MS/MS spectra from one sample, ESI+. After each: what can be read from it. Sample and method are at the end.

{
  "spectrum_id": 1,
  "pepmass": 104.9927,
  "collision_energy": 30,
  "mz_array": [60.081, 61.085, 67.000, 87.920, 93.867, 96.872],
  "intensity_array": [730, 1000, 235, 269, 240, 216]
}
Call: Unknown. RT 12.8 min.

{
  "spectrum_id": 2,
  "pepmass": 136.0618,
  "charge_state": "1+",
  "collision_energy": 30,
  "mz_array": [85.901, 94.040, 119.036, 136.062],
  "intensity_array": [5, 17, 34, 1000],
  "assignment": ["", "C4H4N3+ loss of CH2N2", "C5H3N4+ loss of NH3", "C5H6N5+ (precursor)"]
}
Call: Ion formula C5H6N5+; adduct and structure open. Estimated probability 1.00. RT 12.8 min.

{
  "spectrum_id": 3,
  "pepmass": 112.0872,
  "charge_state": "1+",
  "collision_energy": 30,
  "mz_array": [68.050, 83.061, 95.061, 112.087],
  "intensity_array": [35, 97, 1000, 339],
  "assignment": ["", "C4H7N2+ loss of CH3N", "C5H7N2+ loss of NH3", "C5H10N3+ (precursor)"]
}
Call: [M+H]+ of C5H9N3: Histamine, NCCc1c[nH]cn1. Likely class: Organonitrogen compounds. Estimated probability 0.97. RT 12.8 min.
Candidates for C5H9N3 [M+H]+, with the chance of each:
- 0.97 Histamine, NCCc1c[nH]cn1
- 0.03 something else

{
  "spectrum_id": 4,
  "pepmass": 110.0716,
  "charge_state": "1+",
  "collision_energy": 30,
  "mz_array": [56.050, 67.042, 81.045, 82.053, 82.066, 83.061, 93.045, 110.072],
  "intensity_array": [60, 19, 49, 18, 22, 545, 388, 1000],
  "assignment": ["C3H6N+ loss of C2H2N2", "", "C4H5N2+ loss of CH3N", "", "", "C4H7N2+ loss of HCN", "C5H5N2+ loss of NH3", "C5H8N3+ (precursor)"]
}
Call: Ion formula C5H8N3+; adduct and structure open. May be an in-source fragment. Estimated probability 1.00. RT 12.8 min.

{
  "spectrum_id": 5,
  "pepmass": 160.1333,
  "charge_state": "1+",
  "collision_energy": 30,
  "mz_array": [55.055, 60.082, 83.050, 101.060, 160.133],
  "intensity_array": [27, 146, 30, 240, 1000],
  "assignment": ["C4H7+", "C3H10N+", "C5H7O+ loss of C3H11NO", "C5H9O2+ loss of C3H9N", "C8H18NO2+ (precursor)"]
}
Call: Ion formula C8H18NO2+; adduct and structure open. Estimated probability 1.00. RT 12.8 min.

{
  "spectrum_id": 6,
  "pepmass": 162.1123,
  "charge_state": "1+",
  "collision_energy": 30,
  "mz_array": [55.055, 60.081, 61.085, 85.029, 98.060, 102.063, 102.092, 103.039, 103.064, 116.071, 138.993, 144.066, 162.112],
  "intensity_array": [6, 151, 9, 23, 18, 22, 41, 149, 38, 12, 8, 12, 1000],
  "assignment": ["C4H7+", "C3H10N+", "", "C4H5O2+ loss of C3H11NO", "C5H8NO+ loss of C2H8O2", "", "C5H12NO+ loss of C2H4O2", "C4H7O3+ loss of C3H9N", "", "C5H10NO2+ loss of C2H6O", "", "", "C7H16NO3+ (precursor)"]
}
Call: Ion formula C7H16NO3+; adduct and structure open. Estimated probability 1.00. RT 12.8 min.

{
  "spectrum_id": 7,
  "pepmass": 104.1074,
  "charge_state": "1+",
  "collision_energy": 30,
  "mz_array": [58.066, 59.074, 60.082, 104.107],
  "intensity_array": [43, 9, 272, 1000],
  "assignment": ["C3H8N+ dimethyliminium", "", "C3H10N+ protonated trimethylamine", "C5H14NO+ (precursor)"]
}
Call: [M]+ of C5H14NO: Choline, C[N+](C)(C)CCO. Likely class: Organonitrogen compounds. Estimated probability 0.93. RT 12.8 min.
Candidates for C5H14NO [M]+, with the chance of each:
- 0.93 Choline, C[N+](C)(C)CCO
- 0.07 something else

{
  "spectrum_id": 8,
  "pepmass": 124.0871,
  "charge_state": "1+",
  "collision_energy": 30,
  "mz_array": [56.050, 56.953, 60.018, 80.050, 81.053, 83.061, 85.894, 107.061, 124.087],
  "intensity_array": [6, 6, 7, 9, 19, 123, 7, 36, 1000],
  "assignment": ["C3H6N+ loss of C3H4N2", "", "", "C5H6N+ loss of CH4N2", "", "C4H7N2+ loss of C2H3N", "", "C6H7N2+ loss of NH3", "C6H10N3+ (precursor)"]
}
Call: Ion formula C6H10N3+; adduct and structure open. Estimated probability 1.00. RT 12.9 min.

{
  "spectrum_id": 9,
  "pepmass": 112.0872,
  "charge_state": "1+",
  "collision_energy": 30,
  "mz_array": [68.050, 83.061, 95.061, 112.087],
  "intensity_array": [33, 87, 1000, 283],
  "assignment": ["", "C4H7N2+ loss of CH3N", "C5H7N2+ loss of NH3", "C5H10N3+ (precursor)"]
}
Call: [M+H]+ of C5H9N3: Histamine, NCCc1c[nH]cn1. Likely class: Organonitrogen compounds. Estimated probability 0.97. RT 12.9 min.
Candidates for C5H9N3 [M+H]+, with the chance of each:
- 0.97 Histamine, NCCc1c[nH]cn1
- 0.03 something else

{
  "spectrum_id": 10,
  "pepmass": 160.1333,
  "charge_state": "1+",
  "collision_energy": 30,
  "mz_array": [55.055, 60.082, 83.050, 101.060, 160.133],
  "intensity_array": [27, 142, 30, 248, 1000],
  "assignment": ["C4H7+", "C3H10N+", "C5H7O+ loss of C3H11NO", "C5H9O2+ loss of C3H9N", "C8H18NO2+ (precursor)"]
}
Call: Ion formula C8H18NO2+; adduct and structure open. Estimated probability 1.00. RT 12.9 min.

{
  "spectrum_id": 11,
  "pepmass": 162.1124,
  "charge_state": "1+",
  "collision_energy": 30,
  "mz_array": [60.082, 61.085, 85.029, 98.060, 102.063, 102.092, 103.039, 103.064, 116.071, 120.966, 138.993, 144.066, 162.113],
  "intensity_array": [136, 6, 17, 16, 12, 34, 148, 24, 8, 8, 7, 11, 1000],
  "assignment": ["C3H10N+", "", "C4H5O2+ loss of C3H11NO", "C5H8NO+ loss of C2H8O2", "", "C5H12NO+ loss of C2H4O2", "C4H7O3+ loss of C3H9N", "", "C5H10NO2+ loss of C2H6O", "", "", "", "C7H16NO3+ (precursor)"]
}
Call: Ion formula C7H16NO3+; adduct and structure open. Estimated probability 1.00. RT 12.9 min.

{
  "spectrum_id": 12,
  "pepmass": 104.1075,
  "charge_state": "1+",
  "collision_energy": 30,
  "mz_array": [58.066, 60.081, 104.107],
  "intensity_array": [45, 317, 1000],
  "assignment": ["C3H8N+ dimethyliminium", "C3H10N+ protonated trimethylamine", "C5H14NO+ (precursor)"]
}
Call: [M]+ of C5H14NO: Choline, C[N+](C)(C)CCO. Likely class: Organonitrogen compounds. Estimated probability 0.93. RT 12.9 min.
Candidates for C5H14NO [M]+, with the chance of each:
- 0.93 Choline, C[N+](C)(C)CCO
- 0.07 something else

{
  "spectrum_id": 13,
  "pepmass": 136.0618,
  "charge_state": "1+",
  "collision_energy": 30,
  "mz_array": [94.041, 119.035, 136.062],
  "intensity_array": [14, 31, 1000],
  "assignment": ["C4H4N3+ loss of CH2N2", "C5H3N4+ loss of NH3", "C5H6N5+ (precursor)"]
}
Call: Ion formula C5H6N5+; adduct and structure open. Estimated probability 1.00. RT 12.9 min.

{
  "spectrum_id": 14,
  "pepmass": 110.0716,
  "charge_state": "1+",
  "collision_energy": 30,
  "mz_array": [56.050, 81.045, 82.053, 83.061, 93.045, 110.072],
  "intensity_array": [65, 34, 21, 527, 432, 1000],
  "assignment": ["C3H6N+ loss of C2H2N2", "C4H5N2+ loss of CH3N", "", "C4H7N2+ loss of HCN", "C5H5N2+ loss of NH3", "C5H8N3+ (precursor)"]
}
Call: Ion formula C5H8N3+; adduct and structure open. May be an in-source fragment. Estimated probability 1.00. RT 12.9 min.

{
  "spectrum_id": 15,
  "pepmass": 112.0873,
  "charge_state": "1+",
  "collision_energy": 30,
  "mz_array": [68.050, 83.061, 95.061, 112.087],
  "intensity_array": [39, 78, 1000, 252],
  "assignment": ["", "C4H7N2+ loss of CH3N", "C5H7N2+ loss of NH3", "C5H10N3+ (precursor)"]
}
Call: [M+H]+ of C5H9N3: Histamine, NCCc1c[nH]cn1. Likely class: Organonitrogen compounds. Estimated probability 0.97. RT 12.9 min.
Candidates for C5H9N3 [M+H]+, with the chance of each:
- 0.97 Histamine, NCCc1c[nH]cn1
- 0.03 something else

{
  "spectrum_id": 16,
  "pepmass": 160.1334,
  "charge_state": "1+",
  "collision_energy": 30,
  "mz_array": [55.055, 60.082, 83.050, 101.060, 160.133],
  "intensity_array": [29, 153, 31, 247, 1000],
  "assignment": ["C4H7+", "C3H10N+", "C5H7O+ loss of C3H11NO", "C5H9O2+ loss of C3H9N", "C8H18NO2+ (precursor)"]
}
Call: Ion formula C8H18NO2+; adduct and structure open. Estimated probability 1.00. RT 12.9 min.

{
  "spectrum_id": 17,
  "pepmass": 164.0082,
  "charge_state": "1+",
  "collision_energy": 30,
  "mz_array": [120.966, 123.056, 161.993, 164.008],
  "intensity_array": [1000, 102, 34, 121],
  "assignment": ["H3NaO4P+ loss of C2H5N", "", "", "C2H8NNaO4P+ (precursor)"]
}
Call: [M+Na]+ of C2H8NO4P: Ethanolamine phosphate, NCCOP(=O)(O)O. Likely class: Organic phosphoric acids and derivatives. Estimated probability 0.94. RT 13.0 min.
Candidates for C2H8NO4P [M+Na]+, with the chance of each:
- 0.94 Ethanolamine phosphate, NCCOP(=O)(O)O
- 0.06 something else

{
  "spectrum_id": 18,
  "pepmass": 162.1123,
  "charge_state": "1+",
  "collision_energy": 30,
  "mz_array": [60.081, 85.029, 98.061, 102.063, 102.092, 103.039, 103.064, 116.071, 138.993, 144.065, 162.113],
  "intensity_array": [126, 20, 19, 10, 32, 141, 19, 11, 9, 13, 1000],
  "assignment": ["C3H10N+", "C4H5O2+ loss of C3H11NO", "C5H8NO+ loss of C2H8O2", "", "C5H12NO+ loss of C2H4O2", "C4H7O3+ loss of C3H9N", "", "C5H10NO2+ loss of C2H6O", "", "", "C7H16NO3+ (precursor)"]
}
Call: Ion formula C7H16NO3+; adduct and structure open. Estimated probability 1.00. RT 13.0 min.

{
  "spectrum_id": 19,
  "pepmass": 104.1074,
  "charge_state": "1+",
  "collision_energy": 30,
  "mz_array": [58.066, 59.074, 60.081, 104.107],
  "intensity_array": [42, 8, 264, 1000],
  "assignment": ["C3H8N+ dimethyliminium", "", "C3H10N+ protonated trimethylamine", "C5H14NO+ (precursor)"]
}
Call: [M]+ of C5H14NO: Choline, C[N+](C)(C)CCO. Likely class: Organonitrogen compounds. Estimated probability 0.93. RT 13.0 min.
Candidates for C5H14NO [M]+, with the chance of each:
- 0.93 Choline, C[N+](C)(C)CCO
- 0.07 something else

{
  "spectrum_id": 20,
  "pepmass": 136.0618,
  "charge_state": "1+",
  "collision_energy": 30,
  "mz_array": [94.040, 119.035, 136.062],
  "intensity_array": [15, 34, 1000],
  "assignment": ["C4H4N3+ loss of CH2N2", "C5H3N4+ loss of NH3", "C5H6N5+ (precursor)"]
}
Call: Ion formula C5H6N5+; adduct and structure open. Estimated probability 1.00. RT 13.0 min.

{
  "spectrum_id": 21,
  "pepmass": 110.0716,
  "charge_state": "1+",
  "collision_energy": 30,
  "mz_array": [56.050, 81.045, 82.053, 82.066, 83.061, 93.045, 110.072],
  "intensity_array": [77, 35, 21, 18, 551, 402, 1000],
  "assignment": ["C3H6N+ loss of C2H2N2", "C4H5N2+ loss of CH3N", "", "", "C4H7N2+ loss of HCN", "C5H5N2+ loss of NH3", "C5H8N3+ (precursor)"]
}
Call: Ion formula C5H8N3+; adduct and structure open. May be an in-source fragment. Estimated probability 1.00. RT 13.0 min.

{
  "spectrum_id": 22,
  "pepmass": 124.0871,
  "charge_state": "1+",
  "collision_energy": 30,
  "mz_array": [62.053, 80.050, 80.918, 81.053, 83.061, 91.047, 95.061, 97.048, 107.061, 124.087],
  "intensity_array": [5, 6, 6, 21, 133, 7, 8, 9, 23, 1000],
  "assignment": ["", "C5H6N+ loss of CH4N2", "", "", "C4H7N2+ loss of C2H3N", "", "C5H7N2+ loss of CH3N", "", "C6H7N2+ loss of NH3", "C6H10N3+ (precursor)"]
}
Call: Ion formula C6H10N3+; adduct and structure open. Estimated probability 0.95. RT 13.0 min.

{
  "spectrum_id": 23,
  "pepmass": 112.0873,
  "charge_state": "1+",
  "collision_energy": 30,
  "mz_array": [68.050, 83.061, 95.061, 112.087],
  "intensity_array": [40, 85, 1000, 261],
  "assignment": ["C4H6N+ loss of CH4N2", "C4H7N2+ loss of CH3N", "C5H7N2+ loss of NH3", "C5H10N3+ (precursor)"]
}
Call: [M+H]+ of C5H9N3: Histamine, NCCc1c[nH]cn1. Likely class: Organonitrogen compounds. Estimated probability 0.97. RT 13.0 min.
Candidates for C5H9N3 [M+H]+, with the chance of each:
- 0.97 Histamine, NCCc1c[nH]cn1
- 0.03 something else

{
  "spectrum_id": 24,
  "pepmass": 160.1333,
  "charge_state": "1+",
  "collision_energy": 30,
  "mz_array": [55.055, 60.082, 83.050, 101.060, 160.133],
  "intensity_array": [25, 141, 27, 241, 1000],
  "assignment": ["C4H7+", "C3H10N+", "C5H7O+ loss of C3H11NO", "C5H9O2+ loss of C3H9N", "C8H18NO2+ (precursor)"]
}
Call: Ion formula C8H18NO2+; adduct and structure open. Estimated probability 1.00. RT 13.0 min.

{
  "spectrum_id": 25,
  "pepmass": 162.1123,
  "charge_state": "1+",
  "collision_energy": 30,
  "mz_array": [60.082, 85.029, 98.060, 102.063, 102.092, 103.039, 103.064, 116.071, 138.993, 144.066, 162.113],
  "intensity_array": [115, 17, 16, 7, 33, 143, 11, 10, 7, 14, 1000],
  "assignment": ["C3H10N+", "C4H5O2+ loss of C3H11NO", "C5H8NO+ loss of C2H8O2", "", "C5H12NO+ loss of C2H4O2", "C4H7O3+ loss of C3H9N", "", "C5H10NO2+ loss of C2H6O", "", "", "C7H16NO3+ (precursor)"]
}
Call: Ion formula C7H16NO3+; adduct and structure open. Estimated probability 1.00. RT 13.0 min.

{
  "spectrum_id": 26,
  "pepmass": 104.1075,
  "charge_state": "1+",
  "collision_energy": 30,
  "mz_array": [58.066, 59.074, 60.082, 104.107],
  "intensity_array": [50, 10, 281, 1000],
  "assignment": ["C3H8N+ dimethyliminium", "", "C3H10N+ protonated trimethylamine", "C5H14NO+ (precursor)"]
}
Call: [M]+ of C5H14NO: Choline, C[N+](C)(C)CCO. Likely class: Organonitrogen compounds. Estimated probability 0.93. RT 13.0 min.
Candidates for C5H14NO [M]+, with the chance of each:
- 0.93 Choline, C[N+](C)(C)CCO
- 0.07 something else

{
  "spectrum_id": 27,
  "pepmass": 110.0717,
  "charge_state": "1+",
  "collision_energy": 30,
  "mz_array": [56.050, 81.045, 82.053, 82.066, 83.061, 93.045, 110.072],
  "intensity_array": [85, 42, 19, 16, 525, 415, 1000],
  "assignment": ["C3H6N+ loss of C2H2N2", "C4H5N2+ loss of CH3N", "", "", "C4H7N2+ loss of HCN", "C5H5N2+ loss of NH3", "C5H8N3+ (precursor)"]
}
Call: Ion formula C5H8N3+; adduct and structure open. May be an in-source fragment. Estimated probability 1.00. RT 13.0 min.

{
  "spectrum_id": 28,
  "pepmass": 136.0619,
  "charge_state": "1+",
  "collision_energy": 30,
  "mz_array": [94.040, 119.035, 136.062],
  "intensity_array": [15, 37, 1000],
  "assignment": ["C4H4N3+ loss of CH2N2", "C5H3N4+ loss of NH3", "C5H6N5+ (precursor)"]
}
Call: Ion formula C5H6N5+; adduct and structure open. May be an in-source fragment. Estimated probability 1.00. RT 13.1 min.

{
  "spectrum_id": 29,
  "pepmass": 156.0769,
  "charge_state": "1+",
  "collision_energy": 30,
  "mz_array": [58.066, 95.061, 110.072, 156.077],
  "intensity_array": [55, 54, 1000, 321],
  "assignment": ["C3H8N+ loss of C3H2N2O2", "C5H7N2+ loss of CH3NO2", "C5H8N3+ histidine immonium", "C6H10N3O2+ (precursor)"]
}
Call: [M+H]+ of C6H9N3O2: histidine, NC(Cc1c[nH]cn1)C(=O)O. Likely class: Carboxylic acids and derivatives. Estimated probability 0.90. RT 13.1 min.
Candidates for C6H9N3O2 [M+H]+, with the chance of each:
- 0.90 histidine, NC(Cc1c[nH]cn1)C(=O)O
- 0.10 something else

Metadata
Organism or sample type: Mus musculus
MS platform: Thermo Q Exactive HF-X Orbitrap
Treatment: fasting 18 h
Genotype: hepatic Pptc7 knockout
Extract: acetonitrile/methanol/water 4/4/2
Method: HILIC positive mode
Material: Liver
This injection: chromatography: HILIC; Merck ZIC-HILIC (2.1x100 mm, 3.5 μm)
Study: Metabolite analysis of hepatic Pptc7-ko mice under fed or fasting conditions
